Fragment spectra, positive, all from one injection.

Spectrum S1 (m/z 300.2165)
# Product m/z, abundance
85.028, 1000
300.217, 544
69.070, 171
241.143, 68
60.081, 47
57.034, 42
[M+H]+ of CAR 9:1, C16H29NO4 (rule-based lipid annotation). RT 8.0 min.
Peak assignments: 57.034 C3H5O+; 60.081 C3H10N+; 69.070 C5H9+; 85.028 C4H5O2+; 241.143 C13H21O4+ (loss of C3H9N); 300.217 precursor

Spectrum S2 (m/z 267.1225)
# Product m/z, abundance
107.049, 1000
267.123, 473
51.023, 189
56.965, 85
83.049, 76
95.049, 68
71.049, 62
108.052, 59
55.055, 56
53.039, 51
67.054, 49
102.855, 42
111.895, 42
Composition C14H19O5+; not identified further. RT 10.6 min.
Peak assignments: 51.023 C4H3+; 53.039 C4H5+; 55.055 C4H7+; 67.054 C5H7+; 71.049 C4H7O+; 83.049 C5H7O+; 95.049 C6H7O+; 107.049 C7H7O+; 267.123 precursor

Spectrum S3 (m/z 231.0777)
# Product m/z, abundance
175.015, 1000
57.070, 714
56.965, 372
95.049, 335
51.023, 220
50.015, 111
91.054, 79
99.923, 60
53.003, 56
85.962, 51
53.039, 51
C10H16O4P+; most likely C10H15O4P as [M+H]+. No structure assigned. Likely class: Organic phosphoric acids and derivatives. RT 9.0 min.
Structure candidates for C10H15O4P [M+H]+, most likely first: 7% (4-tert-butylphenyl) dihydrogen phosphate, CC(C)(C)c1ccc(OP(=O)(O)O)cc1; 4% (2-tert-butylphenyl) dihydrogen phosphate, CC(C)(C)c1ccccc1OP(=O)(O)O; 89% something else
Peak assignments: 50.015 C4H2+•; 51.023 C4H3+; 53.003 C3HO+; 53.039 C4H5+; 57.070 C4H9+; 91.054 C7H7+; 95.049 C6H7O+; 175.015 C6H8O4P+ (loss of C4H8)

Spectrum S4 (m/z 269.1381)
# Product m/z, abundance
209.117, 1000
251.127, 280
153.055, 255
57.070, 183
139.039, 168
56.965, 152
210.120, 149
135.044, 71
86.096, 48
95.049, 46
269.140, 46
Composition C14H21O5+; not identified further. RT 10.5 min.
Peak assignments: 57.070 C4H9+; 95.049 C6H7O+; 135.044 C8H7O2+; 139.039 C7H7O3+; 153.055 C8H9O3+; 209.117 C12H17O3+ (loss of C2H4O2); 251.127 C14H19O4+ (loss of H2O); 269.140 precursor

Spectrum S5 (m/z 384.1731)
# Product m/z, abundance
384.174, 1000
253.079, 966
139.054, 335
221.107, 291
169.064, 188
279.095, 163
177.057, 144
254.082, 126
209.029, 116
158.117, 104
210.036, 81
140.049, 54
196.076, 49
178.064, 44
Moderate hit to Quetiapine, OCCOCCN1CCN(C2=Nc3ccccc3Sc3ccccc32)CC1; C21H25N3O2S as [M+H]+. The formula is firmer than the structure. RT 7.7 min.
Peak assignments: 158.117 C8H16NO2+; 169.064 C12H9O+; 196.076 C13H10NO+; 209.029 C13H7NS+•; 210.036 C13H8NS+; 221.107 C15H13N2+; 253.079 C15H13N2S+; 279.095 C17H15N2S+; 384.174 precursor

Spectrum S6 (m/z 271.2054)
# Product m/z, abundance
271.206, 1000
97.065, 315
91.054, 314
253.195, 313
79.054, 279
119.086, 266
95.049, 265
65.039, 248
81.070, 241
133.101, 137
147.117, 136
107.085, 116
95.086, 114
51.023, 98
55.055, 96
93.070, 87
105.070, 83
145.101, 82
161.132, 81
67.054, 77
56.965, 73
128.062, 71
Composition C19H27O+; not identified further. RT 8.3 min.
Structure candidates for C19H26O [M+H]+, most likely first: 26% CC12CCC3C(C=CC4=CCCCC43C)C1CCC2=O; 74% something else
Peak assignments: 51.023 C4H3+; 55.055 C4H7+; 65.039 C5H5+; 67.054 C5H7+; 79.054 C6H7+; 81.070 C6H9+; 91.054 C7H7+; 93.070 C7H9+; 95.049 C6H7O+; 95.086 C7H11+; 97.065 C6H9O+; 105.070 C8H9+; 107.085 C8H11+; 119.086 C9H11+; 128.062 C10H8+•; 133.101 C10H13+; 145.101 C11H13+; 147.117 C11H15+; 161.132 C12H17+; 253.195 C19H25+ (loss of H2O); 271.206 precursor

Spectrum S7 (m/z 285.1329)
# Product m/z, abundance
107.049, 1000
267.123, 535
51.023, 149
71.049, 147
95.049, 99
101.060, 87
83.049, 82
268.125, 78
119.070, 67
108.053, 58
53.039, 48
Composition C14H21O6+; not identified further. Likely class: Fatty Acyls. RT 10.5 min.
Peak assignments: 51.023 C4H3+; 53.039 C4H5+; 71.049 C4H7O+; 83.049 C5H7O+; 95.049 C6H7O+; 101.060 C5H9O2+; 107.049 C7H7O+; 119.070 C5H11O3+; 267.123 C14H19O5+ (loss of H2O)

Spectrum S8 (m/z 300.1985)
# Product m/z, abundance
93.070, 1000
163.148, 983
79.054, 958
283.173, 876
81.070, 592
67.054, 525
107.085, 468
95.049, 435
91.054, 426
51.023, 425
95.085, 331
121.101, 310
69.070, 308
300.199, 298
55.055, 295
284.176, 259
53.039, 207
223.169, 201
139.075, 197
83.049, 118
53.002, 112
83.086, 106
Composition C16H30NO2S+; not identified further. RT 10.2 min.
Peak assignments: 51.023 C4H3+; 53.002 C3HO+; 53.039 C4H5+; 55.055 C4H7+; 67.054 C5H7+; 69.070 C5H9+; 79.054 C6H7+; 81.070 C6H9+; 83.049 C5H7O+; 83.086 C6H11+; 91.054 C7H7+; 93.070 C7H9+; 95.049 C6H7O+; 95.085 C7H11+; 107.085 C8H11+; 121.101 C9H13+; 139.075 C8H11O2+; 163.148 C12H19+; 223.169 C14H23O2+ (loss of C2H7NS); 283.173 C16H27O2S+ (loss of NH3); 300.199 precursor

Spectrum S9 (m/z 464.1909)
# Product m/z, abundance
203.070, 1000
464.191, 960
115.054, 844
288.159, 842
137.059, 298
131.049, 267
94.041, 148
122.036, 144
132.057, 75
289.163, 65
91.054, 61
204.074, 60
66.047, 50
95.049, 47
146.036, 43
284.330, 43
C23H30NO9+; most likely C23H29NO9 as [M+H]+. No structure assigned. RT 7.4 min.
Structure candidates for C23H29NO9 [M+H]+, most likely first: 22% COc1cc(C=CC=CC(=O)N2CCCCC2)ccc1OC1OC(C(=O)O)C(O)C(O)C1O (in silico); 78% something else
Peak assignments: 91.054 C7H7+; 94.041 C6H6O+•; 95.049 C6H7O+; 115.054 C9H7+; 122.036 C7H6O2+•; 131.049 C9H7O+; 137.059 C8H9O2+; 203.070 C12H11O3+; 288.159 C17H22NO3+; 464.191 precursor

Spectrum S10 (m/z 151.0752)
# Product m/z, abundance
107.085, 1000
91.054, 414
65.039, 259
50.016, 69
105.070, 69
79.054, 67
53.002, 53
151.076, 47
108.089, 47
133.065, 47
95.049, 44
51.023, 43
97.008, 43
C9H11O2+; most likely C9H10O2 as [M+H]+. No structure assigned. RT 8.9 min.
Structure candidates for C9H10O2 [M+H]+, most likely first: 18% 3,4-Dimethylbenzoic acid, Cc1ccc(C(=O)O)cc1C; 3% 2,4-dimethylbenzoic acid, Cc1ccc(C(=O)O)c(C)c1; 3% 3,5-dimethylbenzoic acid, Cc1cc(C)cc(C(=O)O)c1; 76% something else
Peak assignments: 51.023 C4H3+; 53.002 C3HO+ (loss of C6H10O); 65.039 C5H5+ (loss of C4H6O2); 79.054 C6H7+ (loss of C3H4O2); 91.054 C7H7+ (loss of C2H4O2); 95.049 C6H7O+ (loss of C3H4O); 105.070 C8H9+ (loss of CH2O2); 107.085 C8H11+ (loss of CO2); 133.065 C9H9O+ (loss of H2O); 151.076 precursor

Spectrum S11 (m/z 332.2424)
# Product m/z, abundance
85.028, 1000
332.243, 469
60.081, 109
Fragments are those of a acylcarnitine. Mass fits CAR 10:0;O, C17H33NO5, as [M+H]+. Only the carbons, unsaturation and extra oxygens of the chain are known. RT 8.3 min.
Peak assignments: 60.081 C3H10N+; 85.028 C4H5O2+; 332.243 precursor

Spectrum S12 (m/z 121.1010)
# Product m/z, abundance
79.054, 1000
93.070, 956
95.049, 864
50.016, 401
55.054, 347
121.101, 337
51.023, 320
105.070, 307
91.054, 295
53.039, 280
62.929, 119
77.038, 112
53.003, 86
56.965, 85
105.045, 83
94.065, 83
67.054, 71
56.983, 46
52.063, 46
Composition C9H13+; not identified further. RT 10.0 min.
Structure candidates for C9H14O [M+H-H2O]+, most likely first: 8% 5-prop-1-en-2-ylcyclohex-2-en-1-ol, C=C(C)C1CC=CC(O)C1; 5% cyclonona-2,6-dien-1-ol, OC1C=CCCC=CCC1; 5% 2,6-dimethylhept-5-en-3-yn-2-ol, CC(C)=CC#CC(C)(C)O; 5% 2-methylocta-3,5,7-trien-2-ol, C=CC=CC=CC(C)(C)O; 5% nona-3,5,7-trien-2-ol, CC=CC=CC=CC(C)O; 72% something else
Peak assignments: 50.016 C4H2+•; 51.023 C4H3+ (loss of C5H10); 53.039 C4H5+ (loss of C5H8); 55.054 C4H7+ (loss of C5H6); 67.054 C5H7+ (loss of C4H6); 77.038 C6H5+ (loss of C3H8); 79.054 C6H7+ (loss of C3H6); 91.054 C7H7+ (loss of C2H6); 93.070 C7H9+ (loss of C2H4); 105.070 C8H9+ (loss of CH4); 121.101 precursor

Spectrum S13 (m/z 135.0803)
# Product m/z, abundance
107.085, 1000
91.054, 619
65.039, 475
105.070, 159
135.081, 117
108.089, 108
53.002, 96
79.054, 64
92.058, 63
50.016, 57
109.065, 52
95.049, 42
Composition C9H11O+; not identified further. Likely class: Benzene and substituted derivatives. RT 10.1 min.
Peak assignments: 53.002 C3HO+ (loss of C6H10); 65.039 C5H5+ (loss of C4H6O); 79.054 C6H7+ (loss of C3H4O); 91.054 C7H7+ (loss of C2H4O); 95.049 C6H7O+ (loss of C3H4); 105.070 C8H9+ (loss of CH2O); 107.085 C8H11+ (loss of CO); 109.065 C7H9O+ (loss of C2H2); 135.081 precursor

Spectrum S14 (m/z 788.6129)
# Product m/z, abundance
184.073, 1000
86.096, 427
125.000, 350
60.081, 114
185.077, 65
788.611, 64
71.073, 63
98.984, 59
Fragments are those of a phosphatidylcholine. Mass fits PC 36:1, C44H86NO8P, as [M+H]+. RT 11.2 min.
Peak assignments: 60.081 C3H10N+; 86.096 C5H12N+; 98.984 H4O4P+; 125.000 C2H6O4P+; 184.073 C5H15NO4P+; 788.611 precursor

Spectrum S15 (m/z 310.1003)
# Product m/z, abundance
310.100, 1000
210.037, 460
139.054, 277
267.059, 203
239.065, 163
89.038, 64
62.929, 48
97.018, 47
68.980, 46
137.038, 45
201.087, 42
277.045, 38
Ion C17H16N3OS+; neutral C17H15N3OS, RDBE 12; structure open. RT 7.4 min.
Peak assignments: 68.980 C3HS+; 89.038 C7H5+; 139.054 C11H7+; 210.037 C13H8NS+; 239.065 C14H11N2S+ (loss of C3H5NO); 267.059 C15H11N2OS+ (loss of C2H5N); 310.100 precursor

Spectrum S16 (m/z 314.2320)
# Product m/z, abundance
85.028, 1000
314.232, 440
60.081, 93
Composition C17H32NO4+; not identified further. Likely class: Fatty Acyls. RT 9.3 min.
Peak assignments: 60.081 C3H10N+; 85.028 C4H5O2+; 314.232 precursor

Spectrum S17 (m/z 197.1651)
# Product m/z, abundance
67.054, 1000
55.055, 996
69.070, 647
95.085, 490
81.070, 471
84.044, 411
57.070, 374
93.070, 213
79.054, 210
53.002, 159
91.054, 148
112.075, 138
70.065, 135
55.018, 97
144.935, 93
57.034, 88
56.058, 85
Level 3: related to the [M+H]+ ion of Rilmenidine, C1COC(NC(C2CC2)C2CC2)=N1, with +CH4 (+16.0313 Da). 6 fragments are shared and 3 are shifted. Likely C11H20N2O, observed as [M+H]+. The formula is firmer than the structure. RT 10.4 min.
Peak assignments: 55.055 C4H7+; 57.070 C4H9+; 67.054 C5H7+; 69.070 C5H9+; 79.054 C6H7+; 81.070 C6H9+; 91.054 C7H7+; 93.070 C7H9+; 95.085 C7H11+

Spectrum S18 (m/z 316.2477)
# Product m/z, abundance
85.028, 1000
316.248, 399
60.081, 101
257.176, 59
[M+H]+ of CAR 10:0, C17H33NO4 (rule-based lipid annotation). Branching and the place of the chain on the backbone are not determined. RT 10.0 min.
Peak assignments: 60.081 C3H10N+; 85.028 C4H5O2+; 316.248 precursor

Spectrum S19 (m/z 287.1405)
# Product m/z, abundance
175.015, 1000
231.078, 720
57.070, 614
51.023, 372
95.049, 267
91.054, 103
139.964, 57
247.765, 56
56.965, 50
C14H24O4P+; most likely C14H23O4P as [M+H]+. No structure assigned. RT 9.0 min.
Structure candidates for C14H23O4P [M+H]+, most likely first: 33% (2,4-ditert-butylphenyl) dihydrogen phosphate, CC(C)(C)c1ccc(OP(=O)(O)O)c(C(C)(C)C)c1; 5% (3,5-ditert-butylphenyl) dihydrogen phosphate, CC(C)(C)c1cc(OP(=O)(O)O)cc(C(C)(C)C)c1; 62% something else
Peak assignments: 51.023 C4H3+; 57.070 C4H9+; 91.054 C7H7+; 95.049 C6H7O+; 175.015 C6H8O4P+; 231.078 C10H16O4P+ (loss of C4H8)

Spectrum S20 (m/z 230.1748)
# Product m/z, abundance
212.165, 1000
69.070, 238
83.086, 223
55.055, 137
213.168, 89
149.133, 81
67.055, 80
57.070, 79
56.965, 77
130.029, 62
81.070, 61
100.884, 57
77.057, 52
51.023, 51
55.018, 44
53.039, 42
C12H24NO3+; most likely C12H23NO3 as [M+H]+. No structure assigned. RT 8.2 min.
Peak assignments: 51.023 C4H3+; 53.039 C4H5+; 55.018 C3H3O+; 55.055 C4H7+; 57.070 C4H9+; 67.055 C5H7+; 69.070 C5H9+; 81.070 C6H9+; 83.086 C6H11+; 149.133 C11H17+ (loss of CH7NO3); 212.165 C12H22NO2+ (loss of H2O)

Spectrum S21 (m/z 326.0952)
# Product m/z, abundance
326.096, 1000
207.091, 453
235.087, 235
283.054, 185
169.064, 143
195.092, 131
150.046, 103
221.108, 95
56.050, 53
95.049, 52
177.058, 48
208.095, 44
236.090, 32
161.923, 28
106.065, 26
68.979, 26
Composition C17H16N3O2S+; not identified further. RT 7.5 min.
Peak assignments: 56.050 C3H6N+; 68.979 C3HS+; 95.049 C6H7O+; 106.065 C7H8N+; 169.064 C12H9O+; 177.058 C13H7N+•; 195.092 C13H11N2+; 207.091 C14H11N2+; 221.108 C15H13N2+; 235.087 C15H11N2O+ (loss of C2H5NOS); 283.054 C15H11N2O2S+ (loss of C2H5N); 326.096 precursor

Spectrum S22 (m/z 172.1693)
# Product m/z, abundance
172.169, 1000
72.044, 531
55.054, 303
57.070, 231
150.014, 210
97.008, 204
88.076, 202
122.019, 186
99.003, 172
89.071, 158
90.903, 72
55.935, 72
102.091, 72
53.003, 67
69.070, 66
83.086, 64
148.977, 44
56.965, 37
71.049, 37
C10H22NO+; most likely C10H21NO as [M+H]+. No structure assigned. RT 10.9 min.
Structure candidates for C10H21NO [M+H]+, most likely first: 6% Decanamide, CCCCCCCCCC(N)=O; 4% N-pentylpentanamide, CCCCCNC(=O)CCCC; 90% something else
Peak assignments: 55.054 C4H7+; 57.070 C4H9+; 69.070 C5H9+; 71.049 C4H7O+; 72.044 C3H6NO+; 83.086 C6H11+ (loss of C4H11NO); 88.076 C4H10NO+ (loss of C6H12); 102.091 C5H12NO+ (loss of C5H10); 172.169 precursor

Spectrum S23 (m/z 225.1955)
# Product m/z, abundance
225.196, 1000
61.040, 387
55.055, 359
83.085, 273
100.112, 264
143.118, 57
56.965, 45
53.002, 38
[M+H]+, C13H24N2O, C1(NC(=O)NC2CCCCC2)CCCCC1, Dicyclohexylurea [level 2] Regioisomers cannot be ruled out by MS2. (Organic acids and derivatives / Organic carbonic acids and derivatives). RT 10.1 min.
Peak assignments: 55.055 C4H7+; 83.085 C6H11+; 100.112 C6H14N+; 143.118 C7H15N2O+ (loss of C6H10); 225.196 precursor

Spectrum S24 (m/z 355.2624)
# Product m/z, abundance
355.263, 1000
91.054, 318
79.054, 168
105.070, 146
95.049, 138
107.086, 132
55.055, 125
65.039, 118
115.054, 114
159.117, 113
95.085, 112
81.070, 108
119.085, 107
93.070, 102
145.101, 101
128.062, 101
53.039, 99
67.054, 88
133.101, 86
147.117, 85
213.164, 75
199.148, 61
Composition C24H35O2+; not identified further. RT 9.9 min.
Peak assignments: 53.039 C4H5+; 55.055 C4H7+; 65.039 C5H5+; 67.054 C5H7+; 79.054 C6H7+; 81.070 C6H9+; 91.054 C7H7+; 93.070 C7H9+; 95.049 C6H7O+; 95.085 C7H11+; 105.070 C8H9+; 107.086 C8H11+; 115.054 C9H7+; 119.085 C9H11+; 128.062 C10H8+•; 133.101 C10H13+; 145.101 C11H13+; 147.117 C11H15+; 159.117 C12H15+; 199.148 C15H19+; 213.164 C16H21+; 355.263 precursor

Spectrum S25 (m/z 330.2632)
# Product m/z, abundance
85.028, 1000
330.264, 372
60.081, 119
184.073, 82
Composition C18H36NO4+; not identified further. Likely class: Fatty Acyls. RT 10.4 min.
Peak assignments: 60.081 C3H10N+; 85.028 C4H5O2+; 330.264 precursor

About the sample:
Sample origin: Homo sapiens
Acquired on: Q Exactive
Run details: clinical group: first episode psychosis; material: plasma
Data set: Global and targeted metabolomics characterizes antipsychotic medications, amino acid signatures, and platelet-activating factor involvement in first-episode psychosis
